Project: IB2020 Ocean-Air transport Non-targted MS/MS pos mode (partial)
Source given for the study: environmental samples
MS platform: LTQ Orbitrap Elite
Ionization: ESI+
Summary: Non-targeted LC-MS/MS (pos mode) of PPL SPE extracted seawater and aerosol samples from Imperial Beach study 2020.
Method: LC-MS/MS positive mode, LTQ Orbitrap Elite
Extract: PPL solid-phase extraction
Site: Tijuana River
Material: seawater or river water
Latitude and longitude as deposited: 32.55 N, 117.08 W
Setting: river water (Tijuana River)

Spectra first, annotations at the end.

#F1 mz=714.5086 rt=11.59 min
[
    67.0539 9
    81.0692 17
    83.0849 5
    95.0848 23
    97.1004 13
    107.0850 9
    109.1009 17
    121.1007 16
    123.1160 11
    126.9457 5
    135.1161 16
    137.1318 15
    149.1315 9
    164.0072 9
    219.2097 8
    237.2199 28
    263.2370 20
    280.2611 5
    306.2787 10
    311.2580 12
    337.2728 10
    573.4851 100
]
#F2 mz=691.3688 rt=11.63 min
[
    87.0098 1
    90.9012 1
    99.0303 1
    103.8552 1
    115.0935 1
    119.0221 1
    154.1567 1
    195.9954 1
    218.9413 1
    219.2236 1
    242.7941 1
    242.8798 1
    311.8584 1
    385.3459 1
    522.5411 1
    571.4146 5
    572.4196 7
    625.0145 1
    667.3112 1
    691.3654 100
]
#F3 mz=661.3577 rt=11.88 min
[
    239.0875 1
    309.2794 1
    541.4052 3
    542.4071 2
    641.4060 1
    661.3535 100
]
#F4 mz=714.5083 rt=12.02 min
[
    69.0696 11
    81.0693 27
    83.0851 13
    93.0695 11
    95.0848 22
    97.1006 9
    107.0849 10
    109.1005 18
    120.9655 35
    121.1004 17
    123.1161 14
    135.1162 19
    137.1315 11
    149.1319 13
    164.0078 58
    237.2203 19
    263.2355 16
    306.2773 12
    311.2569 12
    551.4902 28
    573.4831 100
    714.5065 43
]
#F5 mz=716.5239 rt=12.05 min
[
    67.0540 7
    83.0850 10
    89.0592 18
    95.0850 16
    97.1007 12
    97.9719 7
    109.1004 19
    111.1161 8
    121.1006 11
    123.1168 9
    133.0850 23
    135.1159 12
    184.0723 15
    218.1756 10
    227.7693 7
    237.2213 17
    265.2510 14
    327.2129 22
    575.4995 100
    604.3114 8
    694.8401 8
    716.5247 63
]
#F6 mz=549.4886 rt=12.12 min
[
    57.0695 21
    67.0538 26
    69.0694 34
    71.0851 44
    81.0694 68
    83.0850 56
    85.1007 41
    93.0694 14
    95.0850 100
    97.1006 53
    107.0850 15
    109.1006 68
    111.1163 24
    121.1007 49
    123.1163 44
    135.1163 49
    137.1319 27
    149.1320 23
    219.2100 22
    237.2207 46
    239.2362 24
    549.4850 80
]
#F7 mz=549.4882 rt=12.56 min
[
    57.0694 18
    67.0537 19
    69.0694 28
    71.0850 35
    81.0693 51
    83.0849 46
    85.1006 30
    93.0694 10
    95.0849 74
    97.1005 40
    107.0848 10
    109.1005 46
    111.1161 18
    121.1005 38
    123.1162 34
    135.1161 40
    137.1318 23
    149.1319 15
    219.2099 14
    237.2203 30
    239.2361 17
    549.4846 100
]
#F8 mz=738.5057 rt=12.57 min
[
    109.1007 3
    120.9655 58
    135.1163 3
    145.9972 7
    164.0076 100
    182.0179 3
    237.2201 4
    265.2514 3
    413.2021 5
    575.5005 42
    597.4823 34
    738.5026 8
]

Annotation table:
F1 (714.5086): Fragments are those of a phosphatidylethanolamine. Mass fits PE 34:3, C39H72NO8P, as [M+H]+.
Annotated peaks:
573.4851 = C37H65O4+
337.2728 = C21H37O3+
306.2787 = C20H36NO+
263.2370 = C18H31O+
237.2199 = C16H29O+
219.2097 = C16H27+
149.1315 = C11H17+
137.1318 = C10H17+
135.1161 = C10H15+
123.1160 = C9H15+
121.1007 = C9H13+
109.1009 = C8H13+
107.0850 = C8H11+
97.1004 = C7H13+
95.0848 = C7H11+
83.0849 = C6H11+
81.0692 = C6H9+
67.0539 = C5H7+
F2 (691.3688): Unknown.
F3 (661.3577): No confident match or formula.
F4 (714.5083): phosphatidylethanolamine; PE 34:3; C39H72NO8P; [M+H]+.
Annotated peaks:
714.5065 = C39H73NO8P+ (precursor)
311.2569 = C19H35O3+
306.2773 = C20H36NO+
263.2355 = C18H31O+
237.2203 = C16H29O+
149.1319 = C11H17+
137.1315 = C10H17+
135.1162 = C10H15+
123.1161 = C9H15+
121.1004 = C9H13+
109.1005 = C8H13+
107.0849 = C8H11+
97.1006 = C7H13+
95.0848 = C7H11+
93.0695 = C7H9+
83.0851 = C6H11+
81.0693 = C6H9+
69.0696 = C5H9+
F5 (716.5239): Precursor ion composition C39H75NO8P+; no structure assigned.
Annotated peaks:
716.5247 = C39H75NO8P+ (precursor)
265.2510 = C18H33O+
237.2213 = C16H29O+
184.0723 = C5H15NO4P+
135.1159 = C10H15+
123.1168 = C9H15+
121.1006 = C9H13+
111.1161 = C8H15+
109.1004 = C8H13+
97.1007 = C7H13+
95.0850 = C7H11+
83.0850 = C6H11+
67.0540 = C5H7+
F6 (549.4886): Ion C35H65O4+, likely [M+H-H2O]+ of C35H66O5; structure open. Likely class: Glycerolipids. Estimated probability 0.90.
Annotated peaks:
549.4850 = C35H65O4+ (precursor)
239.2362 = C16H31O+
237.2207 = C16H29O+
219.2100 = C16H27+
149.1320 = C11H17+
137.1319 = C10H17+
135.1163 = C10H15+
123.1163 = C9H15+
121.1007 = C9H13+
111.1163 = C8H15+
109.1006 = C8H13+
107.0850 = C8H11+
97.1006 = C7H13+
95.0850 = C7H11+
93.0694 = C7H9+
85.1007 = C6H13+
83.0850 = C6H11+
81.0694 = C6H9+
71.0851 = C5H11+
69.0694 = C5H9+
67.0538 = C5H7+
57.0695 = C4H9+
F7 (549.4882): Ion C35H65O4+, likely [M+H-H2O]+ of C35H66O5; structure open. Likely class: Glycerolipids. Estimated probability 0.96.
Annotated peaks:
549.4846 = C35H65O4+ (precursor)
239.2361 = C16H31O+
237.2203 = C16H29O+
219.2099 = C16H27+
149.1319 = C11H17+
137.1318 = C10H17+
135.1161 = C10H15+
123.1162 = C9H15+
121.1005 = C9H13+
111.1161 = C8H15+
109.1005 = C8H13+
107.0848 = C8H11+
97.1005 = C7H13+
95.0849 = C7H11+
93.0694 = C7H9+
85.1006 = C6H13+
83.0849 = C6H11+
81.0693 = C6H9+
71.0850 = C5H11+
69.0694 = C5H9+
67.0537 = C5H7+
57.0694 = C4H9+
F8 (738.5057): Ion C39H74NNaO8P+, likely [M+Na]+ of C39H74NO8P; structure open. Likely class: Glycerophospholipids. Estimated probability 0.92.
Annotated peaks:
738.5026 = C39H74NNaO8P+ (precursor)
597.4823 = C37H66NaO4+
237.2201 = C16H29O+
164.0076 = C2H8NNaO4P+
145.9972 = C2H6NNaO3P+
